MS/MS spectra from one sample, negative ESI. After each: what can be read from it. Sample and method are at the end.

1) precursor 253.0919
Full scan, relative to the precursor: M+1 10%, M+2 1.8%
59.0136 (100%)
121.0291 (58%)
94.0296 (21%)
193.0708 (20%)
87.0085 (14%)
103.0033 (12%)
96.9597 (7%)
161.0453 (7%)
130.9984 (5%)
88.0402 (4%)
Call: Ion formula C9H17O8-; adduct and structure open. Estimated probability 1.00. RT 0.8 min. Collision energy 30.
Structure candidates for C7H14O6 [M+CH3COO]-, most likely first: 0.06 Methyl beta-galactoside, COC1OC(CO)C(O)C(O)C1O; 0.05 Quebrachitol, COC1C(O)C(O)C(O)C(O)C1O; 0.89 none of these
Peaks: 59.0136: C2H3O2-; 87.0085: C3H3O3-; 103.0033: C3H3O4-; 121.0291: C7H5O2-; 130.9984: C4H3O5-; 161.0453: C6H9O5- loss of C3H8O3; 193.0708: C7H13O6- loss of C2H4O2

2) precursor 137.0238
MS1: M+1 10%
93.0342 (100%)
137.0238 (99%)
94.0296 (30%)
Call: Ion formula C7H5O3-; adduct and structure open. May be an in-source fragment. Estimated probability 1.00. RT 0.8 min. Collision energy 30.
Peaks: 93.0342: C6H5O- loss of CO2; 137.0238: C7H5O3- precursor

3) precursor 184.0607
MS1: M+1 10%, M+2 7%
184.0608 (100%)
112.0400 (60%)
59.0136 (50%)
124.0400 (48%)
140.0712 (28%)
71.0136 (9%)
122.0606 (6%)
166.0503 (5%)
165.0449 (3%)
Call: Ion formula C8H10NO4-; adduct and structure open. Estimated probability 1.00. RT 0.8 min. Collision energy 30.
Peaks: 59.0136: C2H3O2-; 71.0136: C3H3O2-; 112.0400: C5H6NO2- loss of C3H4O2; 122.0606: C7H8NO- loss of CH2O3; 124.0400: C6H6NO2- loss of C2H4O2; 140.0712: C7H10NO2- loss of CO2; 166.0503: C8H8NO3- loss of H2O; 184.0608: C8H10NO4- precursor

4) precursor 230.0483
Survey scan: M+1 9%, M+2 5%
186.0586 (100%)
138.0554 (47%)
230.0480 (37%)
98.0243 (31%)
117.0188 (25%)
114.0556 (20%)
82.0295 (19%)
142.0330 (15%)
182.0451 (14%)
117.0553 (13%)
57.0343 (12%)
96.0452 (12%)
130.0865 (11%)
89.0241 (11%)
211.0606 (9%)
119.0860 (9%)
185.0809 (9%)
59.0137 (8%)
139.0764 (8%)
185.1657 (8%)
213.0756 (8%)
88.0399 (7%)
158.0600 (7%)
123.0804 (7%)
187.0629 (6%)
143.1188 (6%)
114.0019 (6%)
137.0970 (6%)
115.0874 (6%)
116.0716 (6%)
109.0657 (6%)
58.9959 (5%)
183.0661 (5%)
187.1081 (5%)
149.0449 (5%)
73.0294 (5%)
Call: Ion formula C9H12NO4S-; adduct and structure open. Estimated probability 0.97. RT 0.8 min. Collision energy 30.
Peaks: 57.0343: C3H5O-; 58.9959: C2H3S-; 59.0137: C2H3O2-; 73.0294: C3H5O2-; 82.0295: C4H4NO-; 88.0399: C3H6NO2-; 89.0241: C3H5O3-; 96.0452: C5H6NO-; 98.0243: C4H4NO2-; 109.0657: C7H9O-; 114.0019: C4H4NOS-; 114.0556: C5H8NO2-; 116.0716: C5H10NO2-; 117.0188: C4H5O4-; 117.0553: C5H9O3-; 119.0860: C9H11-; 123.0804: C8H11O-; 130.0865: C6H12NO2- loss of C3O2S; 138.0554: C7H8NO2- loss of C2H4O2S; 139.0764: C8H11O2- loss of CHNO2S; 142.0330: C6H8NOS- loss of C3H4O3; 182.0451: C8H8NO4- loss of CH4S; 183.0661: C9H11O4- loss of HNS; 186.0586: C8H12NO2S- loss of CO2; 230.0480: C9H12NO4S- precursor

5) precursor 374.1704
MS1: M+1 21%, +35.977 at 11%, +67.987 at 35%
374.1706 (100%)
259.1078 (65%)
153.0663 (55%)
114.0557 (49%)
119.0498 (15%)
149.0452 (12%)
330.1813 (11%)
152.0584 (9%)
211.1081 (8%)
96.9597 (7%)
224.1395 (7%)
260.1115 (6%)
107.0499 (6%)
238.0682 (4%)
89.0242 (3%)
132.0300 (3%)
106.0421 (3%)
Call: Ion formula C19H24N3O5-; adduct and structure open. Likely class: Polypeptides. Estimated probability 1.00. RT 0.9 min. Collision energy 30.
Peaks: 89.0242: C3H5O3-; 107.0499: C7H7O-; 114.0557: C5H8NO2-; 119.0498: C8H7O-; 132.0300: C4H6NO4-; 149.0452: C5H9O5-; 152.0584: C7H8N2O2-•; 153.0663: C7H9N2O2-; 211.1081: C10H15N2O3-; 224.1395: C11H18N3O2-; 259.1078: C14H15N2O3-; 330.1813: C18H24N3O3- loss of CO2; 374.1706: C19H24N3O5- precursor

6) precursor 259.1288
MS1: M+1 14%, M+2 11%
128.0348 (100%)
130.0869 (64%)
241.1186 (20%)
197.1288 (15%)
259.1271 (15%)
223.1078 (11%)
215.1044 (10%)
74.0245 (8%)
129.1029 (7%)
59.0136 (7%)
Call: Ion formula C11H19N2O5-; adduct and structure open. Estimated probability 1.00. RT 0.9 min. Collision energy 30.
Peaks: 59.0136: C2H3O2-; 74.0245: C2H4NO2-; 128.0348: C5H6NO3-; 129.1029: C6H13N2O-; 130.0869: C6H12NO2-; 197.1288: C10H17N2O2- loss of CH2O3; 223.1078: C11H15N2O3- loss of 2 H2O; 241.1186: C11H17N2O4- loss of H2O; 259.1271: C11H19N2O5- precursor

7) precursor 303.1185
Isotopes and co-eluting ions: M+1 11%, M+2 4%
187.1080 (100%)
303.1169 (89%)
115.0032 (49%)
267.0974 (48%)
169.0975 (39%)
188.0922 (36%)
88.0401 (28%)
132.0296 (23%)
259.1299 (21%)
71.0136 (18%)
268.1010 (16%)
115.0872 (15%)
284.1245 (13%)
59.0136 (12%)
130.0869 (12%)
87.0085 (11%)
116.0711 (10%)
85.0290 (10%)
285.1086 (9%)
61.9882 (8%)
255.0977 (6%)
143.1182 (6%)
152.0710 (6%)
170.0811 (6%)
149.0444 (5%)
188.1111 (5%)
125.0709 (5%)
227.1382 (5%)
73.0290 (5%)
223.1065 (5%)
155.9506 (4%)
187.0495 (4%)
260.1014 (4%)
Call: C12H19N2O7-; most likely C12H20N2O7 as [M-H]-. No structure assigned. Estimated probability 1.00. RT 0.9 min. Collision energy 30.
Structure candidates for C12H20N2O7 [M-H]-, most likely first: 0.12 CC(O)C(=O)NC(C(=O)NC(CC(=O)O)C(=O)O)C(C)C (in silico); 0.88 none of these
Peaks: 59.0136: C2H3O2-; 71.0136: C3H3O2-; 73.0290: C3H5O2-; 85.0290: C4H5O2-; 87.0085: C3H3O3-; 88.0401: C3H6NO2-; 115.0032: C4H3O4-; 115.0872: C5H11N2O-; 116.0711: C5H10NO2-; 125.0709: C6H9N2O-; 130.0869: C6H12NO2-; 132.0296: C4H6NO4-; 143.1182: C7H15N2O-; 149.0444: C5H9O5-; 152.0710: C8H10NO2-; 169.0975: C8H13N2O2-; 170.0811: C8H12NO3-; 187.0495: C10H7N2O2-; 187.1080: C8H15N2O3-; 188.0922: C8H14NO4-; 255.0977: C11H15N2O5- loss of CH4O2; 259.1299: C11H19N2O5- loss of CO2; 267.0974: C12H15N2O5- loss of 2 H2O; 285.1086: C12H17N2O6- loss of H2O; 303.1169: C12H19N2O7- precursor

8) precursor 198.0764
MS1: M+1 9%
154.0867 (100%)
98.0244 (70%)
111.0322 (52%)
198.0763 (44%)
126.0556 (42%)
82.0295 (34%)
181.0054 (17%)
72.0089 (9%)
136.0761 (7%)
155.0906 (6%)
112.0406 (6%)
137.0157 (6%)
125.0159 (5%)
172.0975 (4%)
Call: Ion formula C9H12NO4-; adduct and structure open. Estimated probability 0.99. RT 0.9 min. Collision energy 30.
Peaks: 72.0089: C2H2NO2-; 82.0295: C4H4NO-; 98.0244: C4H4NO2-; 111.0322: C5H5NO2-•; 112.0406: C5H6NO2- loss of C4H6O2; 126.0556: C6H8NO2- loss of C3H4O2; 136.0761: C8H10NO- loss of CH2O3; 154.0867: C8H12NO2- loss of CO2; 198.0763: C9H12NO4- precursor

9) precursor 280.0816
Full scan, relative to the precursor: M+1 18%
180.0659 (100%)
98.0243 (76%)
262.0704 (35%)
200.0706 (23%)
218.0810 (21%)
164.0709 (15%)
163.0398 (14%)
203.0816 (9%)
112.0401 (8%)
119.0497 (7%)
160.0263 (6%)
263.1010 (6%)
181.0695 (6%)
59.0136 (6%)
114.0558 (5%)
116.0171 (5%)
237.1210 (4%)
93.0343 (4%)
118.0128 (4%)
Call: C13H14NO6-; most likely C13H15NO6 as [M-H]-. No structure assigned. Estimated probability 0.96. RT 0.9 min. Collision energy 30.
Structure candidates for C13H15NO6 [M-H]-, most likely first: 0.63 O=C(O)CCC(=O)NC(Cc1ccc(O)cc1)C(=O)O; 0.37 none of these
Peaks: 59.0136: C2H3O2-; 93.0343: C6H5O-; 98.0243: C4H4NO2-; 112.0401: C5H6NO2-; 114.0558: C5H8NO2-; 119.0497: C8H7O-; 163.0398: C9H7O3-; 164.0709: C9H10NO2-; 180.0659: C9H10NO3-; 200.0706: C12H10NO2- loss of CH4O4; 218.0810: C12H12NO3- loss of CH2O3; 262.0704: C13H12NO5- loss of H2O

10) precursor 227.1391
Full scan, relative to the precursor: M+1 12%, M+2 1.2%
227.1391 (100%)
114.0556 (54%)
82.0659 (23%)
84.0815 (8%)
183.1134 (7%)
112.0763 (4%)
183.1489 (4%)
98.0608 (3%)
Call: Ion formula C11H19N2O3-; adduct and structure open. Estimated probability 1.00. RT 0.9 min. Collision energy 30.
Peaks: 82.0659: C5H8N-; 84.0815: C5H10N-; 98.0608: C5H8NO-; 112.0763: C6H10NO-; 114.0556: C5H8NO2-; 183.1134: C9H15N2O2- loss of C2H4O; 183.1489: C10H19N2O- loss of CO2; 227.1391: C11H19N2O3- precursor

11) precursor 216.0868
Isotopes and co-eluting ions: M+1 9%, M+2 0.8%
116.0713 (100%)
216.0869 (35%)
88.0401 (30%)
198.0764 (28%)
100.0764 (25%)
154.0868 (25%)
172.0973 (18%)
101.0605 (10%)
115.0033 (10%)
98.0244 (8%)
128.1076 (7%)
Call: Level 3: related to the [M-H]- ion of 2-(3-carboxypropanoylamino)-3-methylpentanoic acid, CCC(C)C(N=C(O)CCC(=O)O)C(=O)O, with -CH2 (-14.0157 Da). 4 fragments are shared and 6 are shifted. Ion C9H14NO5-, neutral C9H15NO5. Treat the relationship as a lead only. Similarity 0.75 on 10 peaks. RT 0.9 min. Collision energy 30.
Peaks: 98.0244: C4H4NO2-; 116.0713: C5H10NO2-; 128.1076: C7H14NO- loss of C2O4; 154.0868: C8H12NO2- loss of CH2O3; 198.0764: C9H12NO4- loss of H2O; 216.0869: C9H14NO5- precursor

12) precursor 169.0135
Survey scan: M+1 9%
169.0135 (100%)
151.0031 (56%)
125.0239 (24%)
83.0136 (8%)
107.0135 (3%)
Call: C7H5O5-; most likely C7H6O5 as [M-H]-. No structure assigned. Estimated probability 1.00. RT 1.0 min. Collision energy 30.
Structure candidates for C7H6O5 [M-H]-, most likely first: 0.47 Phloroglucinol carboxylic acid, O=C(O)c1c(O)cc(O)cc1O; 0.12 7-oxabicyclo[4.2.0]octa-1(6),2,4-triene-4,5,8,8-tetrol, Oc1ccc2c(c1O)OC2(O)O; 0.09 2,3,6-trihydroxybenzoic acid, O=C(O)c1c(O)ccc(O)c1O; 0.03 1,3-benzodioxole-2,2,5-triol, Oc1ccc2c(c1)OC(O)(O)O2; 0.29 none of these
Peaks: 83.0136: C4H3O2- loss of C3H2O3; 125.0239: C6H5O3- loss of CO2; 169.0135: C7H5O5- precursor

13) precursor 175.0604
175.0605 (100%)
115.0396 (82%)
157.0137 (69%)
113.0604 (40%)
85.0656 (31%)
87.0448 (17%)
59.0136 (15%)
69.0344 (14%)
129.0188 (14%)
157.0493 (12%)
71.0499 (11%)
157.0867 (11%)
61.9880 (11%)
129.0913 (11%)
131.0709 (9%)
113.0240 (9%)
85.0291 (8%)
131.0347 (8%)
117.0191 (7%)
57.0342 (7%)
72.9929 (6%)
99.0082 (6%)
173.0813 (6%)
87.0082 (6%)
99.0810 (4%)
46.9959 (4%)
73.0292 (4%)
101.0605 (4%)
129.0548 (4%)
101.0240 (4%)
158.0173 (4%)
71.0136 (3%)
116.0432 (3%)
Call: Ion formula C7H11O5-; adduct and structure open. Estimated probability 1.00. RT 1.0 min. Collision energy 30.
Peaks: 57.0342: C3H5O-; 59.0136: C2H3O2-; 69.0344: C4H5O-; 71.0136: C3H3O2-; 71.0499: C4H7O-; 72.9929: C2HO3-; 73.0292: C3H5O2-; 85.0291: C4H5O2- loss of C3H6O3; 85.0656: C5H9O- loss of C2H2O4; 87.0082: C3H3O3- loss of C4H8O2; 87.0448: C4H7O2- loss of C3H4O3; 99.0082: C4H3O3- loss of C3H8O2; 101.0240: C4H5O3- loss of C3H6O2; 101.0605: C5H9O2- loss of C2H2O3; 113.0240: C5H5O3- loss of C2H6O2; 113.0604: C6H9O2- loss of CH2O3; 115.0396: C5H7O3- loss of C2H4O2; 117.0191: C4H5O4- loss of C3H6O; 129.0188: C5H5O4- loss of C2H6O; 129.0548: C6H9O3- loss of CH2O2; 131.0347: C5H7O4- loss of C2H4O; 131.0709: C6H11O3- loss of CO2; 157.0493: C7H9O4- loss of H2O; 175.0605: C7H11O5- precursor

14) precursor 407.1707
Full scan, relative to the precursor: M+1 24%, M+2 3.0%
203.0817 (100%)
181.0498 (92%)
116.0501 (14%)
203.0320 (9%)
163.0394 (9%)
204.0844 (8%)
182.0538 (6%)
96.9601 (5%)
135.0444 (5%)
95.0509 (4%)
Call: Ion formula C22H23N4O4-; adduct and structure open. Likely class: Indoles and derivatives. This ion alone may not settle the call. Estimated probability 0.98. RT 1.0 min. Collision energy 30.
Peaks: 116.0501: C8H6N-; 135.0444: C8H7O2-; 163.0394: C9H7O3-; 181.0498: C9H9O4-; 203.0817: C11H11N2O2-

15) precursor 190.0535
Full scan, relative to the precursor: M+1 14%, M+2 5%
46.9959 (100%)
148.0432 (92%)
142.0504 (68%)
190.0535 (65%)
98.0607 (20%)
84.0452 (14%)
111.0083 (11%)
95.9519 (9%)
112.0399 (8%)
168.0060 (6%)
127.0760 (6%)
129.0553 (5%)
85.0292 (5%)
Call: Neutral formula C7H13NO3S ([M-H]-); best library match N-acetyl-dl-methionine, SMILES CSCCC(NC(C)=O)C(=O)O. Isomers are not excluded. (Organic acids and derivatives / Carboxylic acids and derivatives). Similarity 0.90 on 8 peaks. RT 1.0 min. Collision energy 30.
Peaks: 46.9959: CH3S-; 84.0452: C4H6NO-; 98.0607: C5H8NO- loss of C2H4O2S; 112.0399: C5H6NO2- loss of C2H6OS; 142.0504: C6H8NO3- loss of CH4S; 148.0432: C5H10NO2S- loss of C2H2O; 190.0535: C7H12NO3S- precursor

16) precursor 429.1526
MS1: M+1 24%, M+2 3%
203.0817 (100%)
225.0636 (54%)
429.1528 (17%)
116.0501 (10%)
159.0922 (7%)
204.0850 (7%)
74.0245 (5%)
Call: C11H12N2O2, seen as [2M+Na-2H]-. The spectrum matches Tryptophan, NC(Cc1c[nH]c2ccccc12)C(=O)O (MSI level 2). Compound class: Indoles and derivatives. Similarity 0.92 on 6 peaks. RT 1.0 min. Collision energy 30.
Peaks: 116.0501: C8H6N-; 159.0922: C10H11N2-; 203.0817: C11H11N2O2-; 225.0636: C11H10N2NaO2-; 429.1528: C22H22N4NaO4- precursor

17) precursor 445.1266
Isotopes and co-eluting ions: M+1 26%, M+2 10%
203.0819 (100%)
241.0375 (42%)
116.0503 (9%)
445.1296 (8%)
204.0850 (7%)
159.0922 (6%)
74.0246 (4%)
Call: C18H25N2O9S- fits the precursor and fragments; [M-H]- of C18H26N2O9S. Structure not assigned. RT 1.0 min. Collision energy 30.
Peaks: 74.0246: C2H4NO2-; 116.0503: C8H6N-; 159.0922: C10H11N2-; 203.0819: C11H11N2O2-; 241.0375: C7H13O7S-; 445.1296: C18H25N2O9S- precursor

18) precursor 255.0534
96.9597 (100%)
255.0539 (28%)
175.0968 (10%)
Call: C8H15O7S-; most likely C8H16O7S as [M-H]-. No structure assigned. Estimated probability 0.98. RT 1.0 min. Collision energy 30.
Peaks: 96.9597: HO4S-; 175.0968: C8H15O4- loss of SO3; 255.0539: C8H15O7S- precursor

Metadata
Species: Medicago sativa (alfalfa silage)
Instrument: Thermo Orbitrap Exploris 120
Treatment: no inoculation (water spray control)
Method: negative mode
Material: alfalfa silage
This injection: sample source: CK Silage; factor: No inoculation; chromatography: Reversed phase; Phenomenex Kinetex HILIC (50 x 2.1 mm, 2.6 μm)
Dataset: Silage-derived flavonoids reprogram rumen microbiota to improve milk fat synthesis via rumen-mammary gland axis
